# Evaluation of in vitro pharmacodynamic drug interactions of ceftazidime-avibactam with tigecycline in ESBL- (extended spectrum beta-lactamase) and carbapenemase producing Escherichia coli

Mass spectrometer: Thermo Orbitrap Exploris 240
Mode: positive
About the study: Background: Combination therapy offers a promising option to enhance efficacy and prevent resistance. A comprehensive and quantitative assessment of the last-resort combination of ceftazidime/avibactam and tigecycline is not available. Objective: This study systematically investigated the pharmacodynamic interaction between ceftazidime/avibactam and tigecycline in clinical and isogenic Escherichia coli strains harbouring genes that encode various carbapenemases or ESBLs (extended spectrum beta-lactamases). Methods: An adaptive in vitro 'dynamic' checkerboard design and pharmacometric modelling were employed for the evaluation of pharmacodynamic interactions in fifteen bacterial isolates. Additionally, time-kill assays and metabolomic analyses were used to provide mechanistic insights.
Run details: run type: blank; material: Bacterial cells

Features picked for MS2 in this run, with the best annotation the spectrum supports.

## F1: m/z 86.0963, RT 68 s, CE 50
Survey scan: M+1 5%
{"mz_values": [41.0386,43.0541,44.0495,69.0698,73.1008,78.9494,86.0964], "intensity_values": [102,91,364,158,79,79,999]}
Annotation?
The ion is C5H12N+. Estimated probability 1.00.
Assigned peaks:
- m/z 41.0386 C3H5+ loss of C2H7N
- m/z 43.0541 C3H7+ loss of C2H5N
- m/z 44.0495 C2H6N+ loss of C3H6
- m/z 69.0698 C5H9+ loss of NH3
- m/z 86.0964 precursor

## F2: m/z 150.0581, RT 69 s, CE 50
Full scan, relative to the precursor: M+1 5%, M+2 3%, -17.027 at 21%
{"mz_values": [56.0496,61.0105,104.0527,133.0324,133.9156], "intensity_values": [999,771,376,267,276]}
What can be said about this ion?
Ion C5H12NO2S+, likely [M+H]+ of C5H11NO2S; structure open. Estimated probability 0.77.
Assigned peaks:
- m/z 56.0496 C3H6N+ loss of C2H6O2S
- m/z 61.0105 C2H5S+ loss of C3H7NO2
- m/z 104.0527 C4H10NS+ loss of CH2O2
- m/z 133.0324 C5H9O2S+ loss of NH3
Possible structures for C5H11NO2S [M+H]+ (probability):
- 32% Methionine, CSCCC(N)C(=O)O
- 68% other

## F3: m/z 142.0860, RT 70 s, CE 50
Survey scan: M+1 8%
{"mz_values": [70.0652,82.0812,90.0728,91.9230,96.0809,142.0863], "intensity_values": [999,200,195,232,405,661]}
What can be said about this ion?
The ion is C7H12NO2+. Estimated probability 0.99.
Assigned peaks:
- m/z 70.0652 C4H8N+ loss of C3H4O2
- m/z 96.0809 C6H10N+ loss of CH2O2
- m/z 142.0863 precursor

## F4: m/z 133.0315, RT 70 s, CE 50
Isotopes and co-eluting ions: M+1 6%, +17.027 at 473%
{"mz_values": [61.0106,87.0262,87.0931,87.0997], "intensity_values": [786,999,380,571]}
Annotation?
The ion is C5H9O2S+. Estimated probability 0.99.
Assigned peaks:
- m/z 61.0106 C2H5S+ loss of C3H4O2
- m/z 87.0262 C4H7S+ loss of CH2O2

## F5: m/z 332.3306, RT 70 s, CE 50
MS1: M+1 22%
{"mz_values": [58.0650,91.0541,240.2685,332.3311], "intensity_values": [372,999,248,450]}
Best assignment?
[M]+ of C23H42N: Benzyl-dimethyl-tetradecylammonium, CCCCCCCCCCCCCC[N+](C)(C)Cc1ccccc1, or an isomer much like it. Class: Benzene and substituted derivatives. Estimated probability 0.97.
Assigned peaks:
- m/z 58.0650 C3H8N+
- m/z 91.0541 C7H7+
- m/z 240.2685 C16H34N+ loss of C7H8
- m/z 332.3311 precursor
Possible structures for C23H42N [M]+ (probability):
- 97% Benzyl-dimethyl-tetradecylammonium, CCCCCCCCCCCCCC[N+](C)(C)Cc1ccccc1
- 3% other

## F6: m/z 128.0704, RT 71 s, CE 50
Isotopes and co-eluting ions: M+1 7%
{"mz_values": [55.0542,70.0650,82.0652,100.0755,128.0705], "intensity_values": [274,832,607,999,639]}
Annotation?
The ion is C6H10NO2+. Estimated probability 0.99.
Assigned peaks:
- m/z 55.0542 C4H7+ loss of C2H3NO2
- m/z 70.0650 C4H8N+ loss of C2H2O2
- m/z 82.0652 C5H8N+ loss of CH2O2
- m/z 100.0755 C5H10NO+ loss of CO
- m/z 128.0705 precursor
Possible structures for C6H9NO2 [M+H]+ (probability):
- 21% 5,6,7,7a-tetrahydro-3H-pyrrolo[1,2-c][1,3]oxazol-1-one, O=C1OCN2CCCC12
- 79% other

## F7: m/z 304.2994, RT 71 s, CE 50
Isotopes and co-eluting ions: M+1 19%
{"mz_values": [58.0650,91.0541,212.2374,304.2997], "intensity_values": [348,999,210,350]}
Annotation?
The ion is C21H38N+. Class: Benzene and substituted derivatives. Estimated probability 1.00.
Assigned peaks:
- m/z 58.0650 C3H8N+
- m/z 91.0541 C7H7+
- m/z 212.2374 C14H30N+ loss of C7H8
- m/z 304.2997 precursor

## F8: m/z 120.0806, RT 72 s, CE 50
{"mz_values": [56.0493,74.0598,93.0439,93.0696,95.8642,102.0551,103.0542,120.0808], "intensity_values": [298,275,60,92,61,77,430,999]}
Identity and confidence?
The ion is C8H10N+. Estimated probability 1.00.
Assigned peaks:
- m/z 56.0493 C3H6N+ loss of C5H4
- m/z 93.0696 C7H9+ loss of HCN
- m/z 103.0542 C8H7+ loss of NH3
- m/z 120.0808 precursor

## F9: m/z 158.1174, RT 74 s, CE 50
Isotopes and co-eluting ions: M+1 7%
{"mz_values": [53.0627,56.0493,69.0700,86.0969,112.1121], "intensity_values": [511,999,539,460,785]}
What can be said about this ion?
Ion C8H16NO2+, likely [M+H]+ of C8H15NO2; structure open. Class: Carboxylic acids and derivatives. Estimated probability 0.81.
Assigned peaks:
- m/z 56.0493 C3H6N+ loss of C5H10O2
- m/z 69.0700 C5H9+ loss of C3H7NO2
- m/z 86.0969 C5H12N+ loss of C3H4O2
- m/z 112.1121 C7H14N+ loss of CH2O2

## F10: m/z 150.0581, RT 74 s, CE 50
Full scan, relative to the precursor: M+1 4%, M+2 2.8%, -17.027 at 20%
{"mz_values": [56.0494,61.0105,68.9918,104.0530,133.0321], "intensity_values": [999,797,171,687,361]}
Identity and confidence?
[M+H]+ of C5H11NO2S: Methionine, CSCCC(N)C(=O)O. Class: Carboxylic acids and derivatives. Estimated probability 0.90.
Assigned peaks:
- m/z 56.0494 C3H6N+ loss of C2H6O2S
- m/z 61.0105 C2H5S+ loss of C3H7NO2
- m/z 104.0530 C4H10NS+ loss of CH2O2
- m/z 133.0321 C5H9O2S+ loss of NH3
Possible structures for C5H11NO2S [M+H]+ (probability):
- 90% Methionine, CSCCC(N)C(=O)O
- 10% other

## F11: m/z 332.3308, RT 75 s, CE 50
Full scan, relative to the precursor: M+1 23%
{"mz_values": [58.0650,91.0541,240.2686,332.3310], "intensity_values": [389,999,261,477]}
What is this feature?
[M]+ of C23H42N: Benzyl-dimethyl-tetradecylammonium, CCCCCCCCCCCCCC[N+](C)(C)Cc1ccccc1, or an isomer much like it. Class: Benzene and substituted derivatives. Estimated probability 0.97.
Assigned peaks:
- m/z 58.0650 C3H8N+
- m/z 91.0541 C7H7+
- m/z 240.2686 C16H34N+ loss of C7H8
- m/z 332.3310 precursor
Possible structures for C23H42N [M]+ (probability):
- 97% Benzyl-dimethyl-tetradecylammonium, CCCCCCCCCCCCCC[N+](C)(C)Cc1ccccc1
- 3% other

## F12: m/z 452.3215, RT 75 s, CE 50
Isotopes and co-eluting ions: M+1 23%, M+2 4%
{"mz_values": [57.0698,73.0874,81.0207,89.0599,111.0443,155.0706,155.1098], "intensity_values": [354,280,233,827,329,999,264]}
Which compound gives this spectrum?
The ion is C22H46NO8+. Estimated probability 0.97.
Assigned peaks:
- m/z 57.0698 C4H9+
- m/z 89.0599 C4H9O2+
- m/z 111.0443 C6H7O2+
- m/z 155.0706 C8H11O3+

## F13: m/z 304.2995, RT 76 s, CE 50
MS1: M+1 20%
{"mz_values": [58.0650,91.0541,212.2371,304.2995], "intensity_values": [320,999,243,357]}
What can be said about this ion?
[M]+ of C21H38N: Benzododecinium, CCCCCCCCCCCC[N+](C)(C)Cc1ccccc1, or an isomer much like it. Class: Benzene and substituted derivatives. Estimated probability 0.97.
Assigned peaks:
- m/z 58.0650 C3H8N+
- m/z 91.0541 C7H7+
- m/z 212.2371 C14H30N+ loss of C7H8
- m/z 304.2995 precursor
Possible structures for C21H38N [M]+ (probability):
- 97% Benzododecinium, CCCCCCCCCCCC[N+](C)(C)Cc1ccccc1
- 3% other

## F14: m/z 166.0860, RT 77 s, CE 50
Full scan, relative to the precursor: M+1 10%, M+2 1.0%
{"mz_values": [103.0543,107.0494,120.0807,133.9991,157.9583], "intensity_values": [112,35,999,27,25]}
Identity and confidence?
[M+H]+ of C9H11NO2: Phenylalanine, NC(Cc1ccccc1)C(=O)O. Class: Carboxylic acids and derivatives. Estimated probability 0.94.
Assigned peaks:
- m/z 103.0543 C8H7+ loss of CH5NO2
- m/z 120.0807 C8H10N+ phenylalanine immonium
Possible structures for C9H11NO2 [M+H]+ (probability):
- 94% Phenylalanine, NC(Cc1ccccc1)C(=O)O
- 6% other

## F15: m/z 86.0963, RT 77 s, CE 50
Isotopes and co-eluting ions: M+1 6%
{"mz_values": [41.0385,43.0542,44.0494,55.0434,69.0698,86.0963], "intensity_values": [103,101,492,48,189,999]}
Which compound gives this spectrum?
The ion is C5H12N+. Possibly formed in the source. Estimated probability 1.00.
Assigned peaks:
- m/z 41.0385 C3H5+ loss of C2H7N
- m/z 43.0542 C3H7+ loss of C2H5N
- m/z 44.0494 C2H6N+ loss of C3H6
- m/z 69.0698 C5H9+ loss of NH3
- m/z 86.0963 precursor

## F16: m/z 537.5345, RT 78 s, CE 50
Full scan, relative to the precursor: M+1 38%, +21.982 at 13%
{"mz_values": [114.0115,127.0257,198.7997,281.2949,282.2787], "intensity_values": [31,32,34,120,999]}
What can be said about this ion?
The ion is C34H69N2O2+. Class: Fatty Acyls. Estimated probability 0.99.
Assigned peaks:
- m/z 281.2949 C18H37N2+
- m/z 282.2787 C18H36NO+

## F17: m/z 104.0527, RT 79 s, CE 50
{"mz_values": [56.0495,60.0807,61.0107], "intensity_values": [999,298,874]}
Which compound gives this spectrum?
Ion C4H10NS+, likely [M+H]+ of C4H9NS; structure open. Estimated probability 0.94.
Assigned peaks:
- m/z 56.0495 C3H6N+ loss of CH4S
- m/z 60.0807 C3H10N+ loss of CS
- m/z 61.0107 C2H5S+ loss of C2H5N
Possible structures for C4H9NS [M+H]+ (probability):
- 17% CSCCC=N (in silico)
- 10% 1-(methylsulfanylmethyl)aziridine, CSCN1CC1
- 5% N-(methylsulfanylmethyl)ethenamine, C=CNCSC
- 68% other

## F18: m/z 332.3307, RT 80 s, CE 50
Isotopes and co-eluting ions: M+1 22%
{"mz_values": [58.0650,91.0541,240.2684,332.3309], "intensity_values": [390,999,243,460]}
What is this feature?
[M]+ of C23H42N: Benzyl-dimethyl-tetradecylammonium, CCCCCCCCCCCCCC[N+](C)(C)Cc1ccccc1, or an isomer much like it. Class: Benzene and substituted derivatives. Estimated probability 0.97.
Assigned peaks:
- m/z 58.0650 C3H8N+
- m/z 91.0541 C7H7+
- m/z 240.2684 C16H34N+ loss of C7H8
- m/z 332.3309 precursor
Possible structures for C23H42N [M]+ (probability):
- 97% Benzyl-dimethyl-tetradecylammonium, CCCCCCCCCCCCCC[N+](C)(C)Cc1ccccc1
- 3% other

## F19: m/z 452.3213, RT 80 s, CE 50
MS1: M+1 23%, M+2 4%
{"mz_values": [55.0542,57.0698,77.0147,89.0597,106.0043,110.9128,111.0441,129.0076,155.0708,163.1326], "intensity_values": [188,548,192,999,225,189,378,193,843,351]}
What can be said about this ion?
[M+NH4]+ of C22H42O8: Bis[2-(2-butoxyethoxy)ethyl] hexandioate, CCCCOCCOCCOC(=O)CCCCC(=O)OCCOCCOCCCC, or an isomer much like it. Estimated probability 0.92.
Assigned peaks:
- m/z 55.0542 C4H7+
- m/z 57.0698 C4H9+
- m/z 89.0597 C4H9O2+
- m/z 111.0441 C6H7O2+
- m/z 155.0708 C8H11O3+
- m/z 163.1326 C8H19O3+
Possible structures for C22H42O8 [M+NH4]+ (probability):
- 40% Bis[2-(2-butoxyethoxy)ethyl] hexandioate, CCCCOCCOCCOC(=O)CCCCC(=O)OCCOCCOCCCC
- 60% other

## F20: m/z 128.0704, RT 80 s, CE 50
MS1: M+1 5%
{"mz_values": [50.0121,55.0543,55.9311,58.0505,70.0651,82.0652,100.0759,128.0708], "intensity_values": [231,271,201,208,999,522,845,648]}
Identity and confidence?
The ion is C6H10NO2+. Estimated probability 0.99.
Assigned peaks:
- m/z 55.0543 C4H7+ loss of C2H3NO2
- m/z 70.0651 C4H8N+ loss of C2H2O2
- m/z 82.0652 C5H8N+ loss of CH2O2
- m/z 100.0759 C5H10NO+ loss of CO
- m/z 128.0708 precursor
Possible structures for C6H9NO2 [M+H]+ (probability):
- 21% 5,6,7,7a-tetrahydro-3H-pyrrolo[1,2-c][1,3]oxazol-1-one, O=C1OCN2CCCC12
- 79% other
